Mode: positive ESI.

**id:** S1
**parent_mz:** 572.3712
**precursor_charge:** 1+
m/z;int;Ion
60.0812;8;C3H10N+
86.0965;23;C5H12N+
104.1070;86;C5H14NO+
105.1104;2;
124.9998;8;C2H6O4P+
184.0733;100;C5H15NO4P+
185.0775;2;
554.3594;3;
572.3715;6;C30H55NO7P+ (precursor)
$$$$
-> [M+H]+ of LPC 22:4, C30H54NO7P (rule-based lipid annotation). Retention time: 391 s.

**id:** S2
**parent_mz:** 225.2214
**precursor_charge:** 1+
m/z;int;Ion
55.0548;13;C4H7+
57.0704;100;C4H9+
67.0546;25;C5H7+
69.0703;25;C5H9+
71.0859;11;C5H11+
72.9376;10;
81.0701;28;C6H9+
83.0859;20;C6H11+
95.0856;46;C7H11+
97.1013;15;C7H13+
101.9500;11;
109.1012;37;C8H13+
113.9636;16;
123.1169;11;C9H15+
127.1118;44;C8H15O+ (C7H14 lost)
142.9615;11;
156.9752;17;
161.9696;9;
178.9579;11;
193.1172;10;
201.9727;19;
225.2202;15;C15H29O+ (precursor)
$$$$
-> Composition C15H29O+; not identified further. Retention time: 392 s.

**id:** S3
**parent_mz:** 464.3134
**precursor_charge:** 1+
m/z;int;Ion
55.0547;5;C4H7+
58.0656;4;C3H8N+
67.0546;8;C5H7+
69.0338;5;C4H5O+
69.0701;6;C5H9+
70.0655;5;C4H8N+
81.0701;11;C6H9+
83.0857;7;C6H11+
84.0809;14;C5H10N+
95.0855;12;C7H11+
97.1014;4;C7H13+
98.9842;9;H4O4P+
109.1013;7;C8H13+
155.0107;6;C3H8O5P+
292.2995;100;C20H38N+
293.3024;12;
310.3098;70;C20H40NO+
311.3131;6;
385.2915;9;
390.2750;9;
446.3028;32;C23H45NO5P+ (H2O lost)
464.3140;29;C23H47NO6P+ (precursor)
$$$$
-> Likely formula C23H46NO6P ([M+H]+, ion C23H47NO6P+). Retention time: 393 s.
Candidates for C23H46NO6P [M+H]+, with the chance of each: CCCCCC=CCC=CCCCCCCCCNCCOP(=O)(O)OCC(O)CO (in silico): 0.13; something else: 0.87

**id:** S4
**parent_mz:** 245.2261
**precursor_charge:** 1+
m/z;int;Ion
57.0705;9;C4H9+
67.0546;7;C5H7+
69.0701;13;C5H9+
79.0543;6;C6H7+
81.0701;26;C6H9+
91.0542;14;C7H7+
93.0698;19;C7H9+
95.0857;27;C7H11+
105.0697;20;C8H9+
107.0855;25;C8H11+
109.1011;12;C8H13+
119.0853;26;C9H11+
121.1012;19;C9H13+
133.1012;27;C10H13+
135.1168;15;C10H15+
147.1165;29;C11H15+ (C7H14 lost)
149.1327;20;C11H17+ (C7H12 lost)
161.1321;23;C12H17+ (C6H12 lost)
163.1480;12;C12H19+ (C6H10 lost)
175.1485;15;C13H19+ (C5H10 lost)
193.1161;6;
245.2264;100;C18H29+ (precursor)
$$$$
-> Composition C18H29+; not identified further. Retention time: 393 s.

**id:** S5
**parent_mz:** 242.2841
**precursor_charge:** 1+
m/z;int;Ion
55.0546;4;C4H7+
57.0704;60;C4H9+
67.0546;9;
69.0702;7;C5H9+
71.0493;2;
71.0859;38;C5H11+
81.0700;10;
83.0856;12;C6H11+
85.1012;24;C6H13+
91.0539;2;
93.0698;3;
95.0857;16;
97.1012;9;C7H13+
109.1014;13;
119.0862;2;
121.1015;3;
123.1167;3;
133.1009;3;
135.1168;3;
189.1642;4;
200.2011;2;
242.2843;100;C16H36N+ (precursor)
$$$$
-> Composition C16H36N+; not identified further. Retention time: 394 s.

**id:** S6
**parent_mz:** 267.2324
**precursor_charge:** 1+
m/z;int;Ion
55.0548;27;C4H7+
57.0704;50;C4H9+
67.0546;27;C5H7+
69.0702;50;C5H9+
71.0494;36;C4H7O+
71.0857;24;C5H11+
81.0700;69;C6H9+
83.0856;37;C6H11+
95.0857;55;C7H11+
97.1013;29;C7H13+
99.0440;100;C5H7O2+
109.1011;41;C8H13+
121.1012;28;C9H13+
129.0697;25;
133.1014;24;C10H13+
141.0697;50;
155.0855;32;
169.1015;32;
183.1169;76;
197.1325;37;
211.1482;24;
225.1629;21;
$$$$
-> Composition C17H31O2+; not identified further. Retention time: 395 s.
Candidates for C17H30O2 [M+H]+, with the chance of each: 4-dodecyl-2-methyl-2H-furan-5-one, CCCCCCCCCCCCC1=CC(C)OC1=O: 0.10; 5-tridecyl-3H-furan-2-one, CCCCCCCCCCCCCC1=CCC(=O)O1: 0.04; 3-tridecyl-2H-furan-5-one, CCCCCCCCCCCCCC1=CC(=O)OC1: 0.03; something else: 0.83

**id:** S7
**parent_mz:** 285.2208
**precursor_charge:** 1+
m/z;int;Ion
129.0698;40;C10H9+
131.0856;22;C10H11+
141.0698;11;C11H9+
145.1012;21;C11H13+
155.0856;9;C12H11+
157.1013;21;C12H13+
159.0806;7;C11H11O+
169.1011;11;C13H13+
171.1167;14;C13H15+
173.0961;7;C12H13O+
173.1323;7;C13H17+
183.1168;23;C14H15+
185.1322;7;C14H17+
187.1480;7;C14H19+ (C6H10O lost)
197.1324;13;C15H17+ (C5H12O lost)
201.1273;14;C14H17O+ (C6H12 lost)
201.1636;10;C15H21+ (C5H8O lost)
211.1479;8;C16H19+ (C4H10O lost)
215.1435;6;C15H19O+ (C5H10 lost)
241.1952;12;C18H25+ (C2H4O lost)
267.2104;27;C20H27+ (H2O lost)
285.2210;100;C20H29O+ (precursor)
$$$$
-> Composition C20H29O+; not identified further. Retention time: 395 s.

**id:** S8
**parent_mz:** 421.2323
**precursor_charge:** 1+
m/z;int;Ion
141.0888;2;
146.9817;43;C2H5NaO4P+
175.2261;1;
203.0443;7;C6H13NaO4P+
221.0549;13;C6H15NaO5P+
275.2010;2;
321.1436;32;C12H27NaO6P+
322.1481;1;
339.1602;7;
357.1736;8;
380.1883;2;
421.2338;100;C18H39NaO7P+ (precursor)
$$$$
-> Likely formula C18H39O7P ([M+Na]+, ion C18H39NaO7P+). Class: Organic phosphoric acids and derivatives. Retention time: 397 s.
Candidates for C18H39O7P [M+Na]+, with the chance of each: Tri(butoxyethyl)phosphate, CCCCOCCOP(=O)(OCCOCCCC)OCCOCCCC: 0.17; something else: 0.83

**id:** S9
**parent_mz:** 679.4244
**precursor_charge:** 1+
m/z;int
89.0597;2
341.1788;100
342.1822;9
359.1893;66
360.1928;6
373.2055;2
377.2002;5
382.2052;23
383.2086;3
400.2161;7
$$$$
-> Unassigned. Retention time: 397 s.

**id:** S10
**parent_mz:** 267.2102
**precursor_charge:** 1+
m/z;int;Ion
55.0547;18;C4H7+
57.0704;17;C4H9+
67.0546;37;C5H7+
69.0702;42;C5H9+
71.0495;12;
81.0700;70;C6H9+
83.0856;51;C6H11+
93.0698;13;C7H9+
95.0855;100;C7H11+
97.1012;33;C7H13+
107.0854;10;C8H11+
109.1011;62;C8H13+
111.1168;11;C8H15+
121.1011;13;C9H13+
123.1167;20;C9H15+
135.1168;23;C10H15+
141.0698;13;C11H9+
149.1325;19;C11H17+
183.1169;25;C14H15+ (C6H12 lost)
197.1321;14;C15H17+ (C5H10 lost)
249.2212;12;
267.2101;56;C20H27+ (precursor)
$$$$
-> Composition C20H27+; not identified further. Retention time: 398 s.

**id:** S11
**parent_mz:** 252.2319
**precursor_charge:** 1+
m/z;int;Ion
55.0547;21;C4H7+
57.0703;26;C4H9+
67.0546;38;C5H7+
69.0702;50;C5H9+
81.0700;72;C6H9+
83.0856;47;C6H11+
93.0699;17;C7H9+
95.0855;100;C7H11+
97.1012;37;C7H13+
107.0857;16;C8H11+
109.1012;63;C8H13+
119.0853;17;C9H11+
121.1012;22;C9H13+
123.1167;37;C9H15+
133.1010;20;C10H13+
135.1166;27;C10H15+
137.1326;29;C10H17+
147.1169;25;
161.1323;16;
217.1951;67;C16H25+ (H2O + NH3 lost)
235.2055;54;C16H27O+ (NH3 lost)
252.2319;66;C16H30NO+ (precursor)
$$$$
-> Composition C16H30NO+; not identified further. Retention time: 398 s.

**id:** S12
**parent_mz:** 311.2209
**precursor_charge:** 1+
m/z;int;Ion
55.0547;22;C4H7+
57.0703;62;C4H9+
67.0545;52;C5H7+
69.0704;27;C5H9+
71.0858;50;C5H11+
81.0700;79;C6H9+
83.0857;31;C6H11+
85.1014;33;C6H13+
93.0698;30;C7H9+
95.0856;84;C7H11+
97.1014;34;C7H13+
107.0855;30;C8H11+
109.1013;57;C8H13+
121.1015;29;C9H13+
123.1164;29;C9H15+
125.0595;26;C7H9O2+
135.1168;22;C10H15+
251.2005;56;
261.2209;23;
279.1986;46;
279.2277;45;
311.2216;100;C18H31O4+ (precursor)
$$$$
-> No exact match. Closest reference: 8-hydroxy-8-(3-octyloxiran-2-yl)octanoic acid, CCCCCCCCC1OC1C(O)CCCCCCC(=O)O ([M+H-H2O]+ 297.2424), shifted by +13.9793 (+O -H2). That gives C18H31O4+. Suggests CH2 oxidized to a carbonyl. The formula is firmer than the structure. Retention time: 399 s.

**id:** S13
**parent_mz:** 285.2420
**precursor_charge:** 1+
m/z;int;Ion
55.0548;16;C4H7+
57.0339;11;C3H5O+
57.0703;39;C4H9+
67.0547;32;C5H7+
69.0702;47;C5H9+
71.0858;27;C5H11+
81.0700;60;C6H9+
83.0856;59;C6H11+
85.1013;15;C6H13+
95.0491;12;C6H7O+
95.0855;100;C7H11+
97.1012;33;C7H13+
109.1012;69;C8H13+
111.1166;16;C8H15+
121.1012;14;C9H13+
123.1166;23;C9H15+
129.0699;18;
131.0857;11;C10H11+
135.1169;16;C10H15+
149.1323;15;C11H17+
157.1009;14;
285.2433;39;C17H33O3+ (precursor)
$$$$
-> Composition C17H33O3+; not identified further. Retention time: 399 s.

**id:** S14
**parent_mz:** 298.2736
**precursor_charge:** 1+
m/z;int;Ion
55.0547;22;C4H7+
57.0704;53;C4H9+
67.0546;37;C5H7+
69.0702;48;C5H9+
71.0858;58;C5H11+
81.0700;91;C6H9+
83.0856;47;C6H11+
85.1013;44;C6H13+
93.0699;21;C7H9+
95.0855;100;C7H11+
97.1012;54;C7H13+
109.1012;63;C8H13+
111.1167;24;C8H15+
121.1011;22;C9H13+
123.1167;31;C9H15+
133.1012;19;C10H13+
137.1324;22;C10H17+
147.1170;18;C11H15+
155.1431;41;C10H19O+
245.2263;32;C18H29+ (2 H2O + NH3 lost)
263.2371;25;C18H31O+ (H2O + NH3 lost)
279.2314;29;
$$$$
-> Composition C18H36NO2+; not identified further. Retention time: 399 s.

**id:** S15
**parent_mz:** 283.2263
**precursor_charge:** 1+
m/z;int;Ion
57.0703;33;C4H9+
67.0546;19;C5H7+
69.0702;25;C5H9+
71.0859;26;C5H11+
81.0700;30;C6H9+
83.0856;22;C6H11+
85.1012;13;C6H13+
93.0699;16;C7H9+
95.0492;100;C6H7O+
95.0855;39;C7H11+
97.0648;10;C6H9O+
97.1011;14;C7H13+
99.0440;6;C5H7O2+
107.0855;12;C8H11+
109.1011;26;C8H13+
121.1010;16;C9H13+
141.1276;10;C9H17O+
149.1326;11;C11H17+
207.1745;39;C14H23O+ (C3H8O2 lost)
242.1356;11;
242.2846;36;
265.2161;11;C17H29O2+ (H2O lost)
$$$$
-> Composition C17H31O3+; not identified further. Retention time: 401 s.
Candidates for C17H30O3 [M+H]+, with the chance of each: heptadecane-2,5,8-trione, CCCCCCCCCC(=O)CCC(=O)CCC(C)=O: 0.11; something else: 0.89

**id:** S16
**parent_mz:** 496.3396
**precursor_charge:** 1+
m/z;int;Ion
57.0703;3;
60.0812;3;
85.1012;2;
86.0964;19;C5H12N+
89.0597;3;
95.0857;2;
104.1070;80;C5H14NO+
116.1220;2;
124.9998;4;C2H6O4P+
133.0865;2;
133.9542;2;
154.9476;2;
184.0733;100;C5H15NO4P+
496.3382;13;C24H51NO7P+ (precursor)
$$$$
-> Lipid: LPC 16:0 (C24H50NO7P, [M+H]+). Retention time: 403 s.

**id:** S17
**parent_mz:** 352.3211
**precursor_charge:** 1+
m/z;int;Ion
55.0547;12;C4H7+
57.0704;24;C4H9+
67.0546;49;C5H7+
69.0701;26;C5H9+
81.0700;89;C6H9+
83.0856;29;C6H11+
93.0698;17;C7H9+
95.0855;100;C7H11+
97.1012;22;C7H13+
107.0856;15;C8H11+
109.1012;66;C8H13+
121.1012;23;C9H13+
123.1168;29;C9H15+
127.1116;10;C8H15O+
133.1012;10;C10H13+
135.1166;17;C10H15+
137.1328;13;C10H17+
149.1326;8;C11H17+
317.2841;23;C22H37O+ (H2O + NH3 lost)
335.2941;77;C22H39O2+ (NH3 lost)
336.2964;12;
352.3195;11;C22H42NO2+ (precursor)
$$$$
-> Likely formula C22H38O2 ([M+NH4]+, ion C22H42NO2+). Retention time: 403 s.

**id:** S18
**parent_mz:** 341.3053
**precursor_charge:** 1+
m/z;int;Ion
51.8979;3;
55.0549;8;C4H7+
57.0341;8;C3H5O+
57.0704;56;C4H9+
67.0548;8;C5H7+
69.0705;8;C5H9+
71.0858;33;C5H11+
76.9398;4;
81.0702;22;C6H9+
83.0858;10;C6H11+
85.0287;5;C4H5O2+
85.1015;23;C6H13+
95.0858;26;C7H11+
97.1013;4;C7H13+
109.1015;19;C8H13+
131.0868;4;
301.1425;10;
341.3045;100;C21H41O3+ (precursor)
$$$$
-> Composition C21H41O3+; not identified further. May be an in-source fragment. Retention time: 404 s.

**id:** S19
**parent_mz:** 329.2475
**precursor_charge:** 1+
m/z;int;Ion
67.0546;20;C5H7+
79.0544;10;C6H7+
81.0701;30;C6H9+
91.0543;17;C7H7+
93.0699;23;C7H9+
95.0856;23;C7H11+
105.0700;17;C8H9+
107.0856;12;C8H11+
109.1015;11;C8H13+
117.0697;14;C9H9+
119.0855;19;C9H11+
121.1012;13;C9H13+
131.0854;30;C10H11+
133.1011;23;C10H13+
135.1172;13;C10H15+
145.1009;20;C11H13+
147.1165;12;C11H15+
159.1168;31;C12H15+
173.1326;25;C13H17+
187.1479;11;C14H19+
201.1641;11;C15H21+
329.2475;100;C22H33O2+ (precursor)
$$$$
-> Composition C22H33O2+; not identified further. Retention time: 404 s.

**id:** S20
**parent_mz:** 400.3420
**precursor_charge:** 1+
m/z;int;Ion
57.0703;2;
60.0812;12;C3H10N+
85.0285;100;C4H5O2+
144.1019;2;
341.2689;5;C20H37O4+ (C3H9N lost)
400.3419;37;C23H46NO4+ (precursor)
$$$$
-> Composition C23H46NO4+; not identified further. Retention time: 405 s.

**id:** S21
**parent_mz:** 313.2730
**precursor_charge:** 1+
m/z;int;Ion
55.0547;27;C4H7+
57.0704;69;C4H9+
67.0545;41;C5H7+
69.0702;78;C5H9+
71.0858;58;C5H11+
81.0701;97;C6H9+
83.0857;84;C6H11+
85.1013;28;C6H13+
93.0698;24;C7H9+
95.0856;100;C7H11+
97.1013;68;C7H13+
109.1013;55;C8H13+
111.1169;35;C8H15+
119.0854;24;C9H11+
121.1012;24;C9H13+
123.1168;34;C9H15+
133.1013;36;C10H13+
141.1274;24;C9H17O+
147.1167;31;C11H15+
155.1429;29;C10H19O+
245.2260;43;C18H29+ (CH8O3 lost)
263.2372;38;C18H31O+ (CH6O2 lost)
$$$$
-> Composition C19H37O3+; not identified further. Retention time: 407 s.

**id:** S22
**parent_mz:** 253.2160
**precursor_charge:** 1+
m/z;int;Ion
55.0547;14;C4H7+
57.0703;18;C4H9+
67.0546;33;C5H7+
69.0702;36;C5H9+
71.0857;15;C5H11+
81.0700;76;C6H9+
83.0856;29;C6H11+
95.0855;100;C7H11+
97.1012;18;C7H13+
107.0855;11;C8H11+
109.1012;52;C8H13+
111.1168;14;C8H15+
121.1013;14;C9H13+
123.1167;28;C9H15+
133.1010;13;C10H13+
135.1167;17;C10H15+
137.0958;12;C9H13O+
137.1323;18;C10H17+
147.1170;12;
207.2106;14;C15H27+ (CH2O2 lost)
217.1950;38;C16H25+ (2 H2O lost)
235.2055;31;C16H27O+ (H2O lost)
$$$$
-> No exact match. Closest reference: 8-hydroxy-8-(3-octyloxiran-2-yl)octanoic acid, CCCCCCCCC1OC1C(O)CCCCCCC(=O)O ([M+H-2H2O]+ 279.2319), shifted by -26.0157 (-C2H2). Ion formula C16H29O2+. The scaffold is a hypothesis. Retention time: 407 s.

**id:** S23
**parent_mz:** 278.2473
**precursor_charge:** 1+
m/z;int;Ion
67.0545;59;C5H7+
69.0701;14;C5H9+
81.0700;100;C6H9+
93.0699;29;C7H9+
95.0855;99;C7H11+
107.0855;30;C8H11+
109.1011;71;C8H13+
121.1011;36;C9H13+
123.1167;44;C9H15+
133.1011;14;C10H13+
135.1167;31;C10H15+
137.1324;21;C10H17+
145.1011;14;C11H13+
147.1167;16;C11H15+
149.1324;24;C11H17+
161.1325;15;C12H17+
163.1480;25;C12H19+
173.1325;19;
177.1636;16;C13H21+
243.2105;42;C18H27+ (H2O + NH3 lost)
261.2209;77;C18H29O+ (NH3 lost)
278.2473;47;C18H32NO+ (precursor)
$$$$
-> Composition C18H32NO+; not identified further. Retention time: 411 s.

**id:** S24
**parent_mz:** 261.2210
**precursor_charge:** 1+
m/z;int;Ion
67.0546;19;C5H7+
79.0544;20;C6H7+
81.0700;26;C6H9+
93.0699;40;C7H9+
95.0855;25;C7H11+
105.0699;9;C8H9+
107.0855;37;C8H11+
109.1012;14;C8H13+
119.0855;11;C9H11+
121.1011;38;C9H13+
131.0856;11;C10H11+
133.1010;13;C10H13+
135.1167;32;C10H15+
145.1013;14;C11H13+
147.1168;11;C11H15+
149.1325;23;C11H17+
159.1170;12;C12H15+
161.1324;12;C12H17+
163.1481;18;C12H19+ (C6H10O lost)
173.1325;12;C13H17+ (C5H12O lost)
243.2107;34;C18H27+ (H2O lost)
261.2210;100;C18H29O+ (precursor)
$$$$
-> Composition C18H29O+; not identified further. Retention time: 411 s.

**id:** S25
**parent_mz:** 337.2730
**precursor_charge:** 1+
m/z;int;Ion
57.0704;9;C4H9+
67.0547;23;C5H7+
69.0702;22;C5H9+
71.0495;9;C4H7O+
79.0545;18;C6H7+
81.0701;54;C6H9+
83.0857;19;C6H11+
93.0700;34;C7H9+
95.0492;61;C6H7O+
95.0856;52;C7H11+
97.0649;25;C6H9O+
97.1010;8;C7H13+
107.0856;18;C8H11+
109.1013;28;C8H13+
119.0854;8;C9H11+
121.1015;28;C9H13+
123.1168;9;C9H15+
135.1168;22;C10H15+
277.2540;16;
301.2511;9;
319.2625;100;C21H35O2+ (H2O lost)
337.2739;86;C21H37O3+ (precursor)
$$$$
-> Composition C21H37O3+; not identified further. Retention time: 413 s.

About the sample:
Sample origin: Mus musculus
Acquired on: Q Exactive
Preparation in this study: Serum extracted with methanol-water (4:1), with sulfonamide internal standards; reverse-phase C18 LC, Q Exactive, positive electrospray.
Extract: methanol-water (4:1)
Method: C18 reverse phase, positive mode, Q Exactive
Material: serum
Strain: C57BL/6N
Treatment: sleep deprivation
Title: ONR Primary - plasma
